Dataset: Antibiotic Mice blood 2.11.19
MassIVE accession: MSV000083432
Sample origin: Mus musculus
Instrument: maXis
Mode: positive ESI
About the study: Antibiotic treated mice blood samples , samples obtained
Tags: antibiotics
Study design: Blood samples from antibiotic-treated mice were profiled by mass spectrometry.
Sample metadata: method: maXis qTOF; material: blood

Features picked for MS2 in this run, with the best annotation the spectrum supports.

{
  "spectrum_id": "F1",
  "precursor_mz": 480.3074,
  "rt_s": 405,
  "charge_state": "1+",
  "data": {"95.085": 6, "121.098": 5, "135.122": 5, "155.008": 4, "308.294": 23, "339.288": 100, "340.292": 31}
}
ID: Level 3: LPE 18:1 | C23H46NO7P | [M+H]+.
Peak formulas, by exact mass: m/z 95.085 C7H11+ | m/z 308.294 C20H38NO+ | m/z 339.288 C21H39O3+

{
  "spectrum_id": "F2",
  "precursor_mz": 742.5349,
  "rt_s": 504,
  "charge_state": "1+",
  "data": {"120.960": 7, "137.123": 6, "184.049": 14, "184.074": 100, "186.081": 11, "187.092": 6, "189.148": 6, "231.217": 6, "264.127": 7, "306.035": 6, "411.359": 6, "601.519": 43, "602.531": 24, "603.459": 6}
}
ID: Composition C41H77NO8P+; not identified further. Class: Glycerophospholipids.
Peak formulas, by exact mass: m/z 189.148 C10H21O3+ | m/z 411.359 C29H47O+ | m/z 601.519 C39H69O4+

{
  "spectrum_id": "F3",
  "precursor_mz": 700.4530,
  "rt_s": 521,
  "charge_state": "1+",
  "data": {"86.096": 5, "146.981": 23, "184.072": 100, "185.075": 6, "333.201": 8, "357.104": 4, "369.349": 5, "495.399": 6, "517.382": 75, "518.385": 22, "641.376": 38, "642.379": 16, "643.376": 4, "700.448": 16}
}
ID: Composition C35H68NNaO9P+; not identified further. Class: Glycerophospholipids.
Peak formulas, by exact mass: m/z 86.096 C5H12N+ | m/z 146.981 C2H5NaO4P+ | m/z 333.201 C18H30NaO4+ | m/z 641.376 C32H59NaO9P+ (C3H9N lost) | m/z 700.448 C35H68NNaO9P+ (precursor)

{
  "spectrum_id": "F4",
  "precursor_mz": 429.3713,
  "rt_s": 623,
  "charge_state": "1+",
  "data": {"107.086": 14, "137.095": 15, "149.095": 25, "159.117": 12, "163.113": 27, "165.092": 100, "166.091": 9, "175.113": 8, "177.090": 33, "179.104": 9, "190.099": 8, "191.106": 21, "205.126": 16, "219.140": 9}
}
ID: Composition C29H49O2+; not identified further. Class: Prenol lipids.
Peak formulas, by exact mass: m/z 107.086 C8H11+ | m/z 137.095 C9H13O+ | m/z 149.095 C10H13O+ | m/z 159.117 C12H15+ | m/z 163.113 C11H15O+ | m/z 165.092 C10H13O2+ | m/z 177.090 C11H13O2+ | m/z 191.106 C12H15O2+
Chance of each structure for C29H48O2 [M+H]+: 30% C=C(C)CCCC(C)CCCC(C)CCCC1(C)CCc2c(C)c(O)c(C)c(C)c2O1 | 3% C=C(C)C(CCC(C)CCCC(C)C)CCC1(C)CCc2c(C)c(O)c(C)c(C)c2O1 | 67% something else

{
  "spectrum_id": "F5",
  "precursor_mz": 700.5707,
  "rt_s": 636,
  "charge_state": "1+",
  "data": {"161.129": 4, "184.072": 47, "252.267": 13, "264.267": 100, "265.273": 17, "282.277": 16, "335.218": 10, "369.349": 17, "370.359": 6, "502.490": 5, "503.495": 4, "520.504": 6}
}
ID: HexCer 18:1;O2/16:0, C40H77NO8, [M+H]+; hexosylceramide by its class-specific fragments.
Peak formulas, by exact mass: m/z 252.267 C17H34N+ | m/z 264.267 C18H34N+ | m/z 282.277 C18H36NO+ | m/z 369.349 C27H45+ | m/z 520.504 C34H66NO2+

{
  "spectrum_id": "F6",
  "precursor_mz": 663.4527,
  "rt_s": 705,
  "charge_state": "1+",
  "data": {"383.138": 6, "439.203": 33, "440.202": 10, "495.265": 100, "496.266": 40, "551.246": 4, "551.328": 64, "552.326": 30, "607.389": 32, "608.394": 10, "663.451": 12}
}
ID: [M+H]+ of Tris(2,4-di-tert-butylphenyl)phosphate (C42H63O4P); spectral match. CC(C)(C)c1ccc(OP(=O)(Oc2ccc(C(C)(C)C)cc2C(C)(C)C)Oc2ccc(C(C)(C)C)cc2C(C)(C)C)c(C(C)(C)C)c1.
Peak formulas, by exact mass: m/z 383.138 C22H24O4P+ | m/z 439.203 C26H32O4P+ | m/z 495.265 C30H40O4P+ | m/z 551.328 C34H48O4P+ | m/z 607.389 C38H56O4P+ (C4H8 lost) | m/z 663.451 C42H64O4P+ (precursor)

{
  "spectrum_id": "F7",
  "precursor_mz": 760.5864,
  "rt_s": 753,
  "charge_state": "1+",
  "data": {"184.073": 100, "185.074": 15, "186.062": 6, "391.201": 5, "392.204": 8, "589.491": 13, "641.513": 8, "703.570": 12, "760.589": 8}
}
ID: Fragments are those of a phosphatidylcholine. Mass fits PC 34:1, C42H82NO8P, as [M+H]+.
Peak formulas, by exact mass: m/z 391.201 C22H32O4P+ | m/z 760.589 C42H83NO8P+ (precursor)

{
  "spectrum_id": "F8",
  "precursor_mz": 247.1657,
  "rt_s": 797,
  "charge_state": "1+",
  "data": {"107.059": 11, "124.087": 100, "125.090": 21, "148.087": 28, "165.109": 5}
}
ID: Best ion formula, uncertain: C12H19N6+.
Peak formulas, by exact mass: m/z 107.059 C6H7N2+ | m/z 124.087 C6H10N3+ | m/z 148.087 C8H10N3+ (C4H9N3 lost)
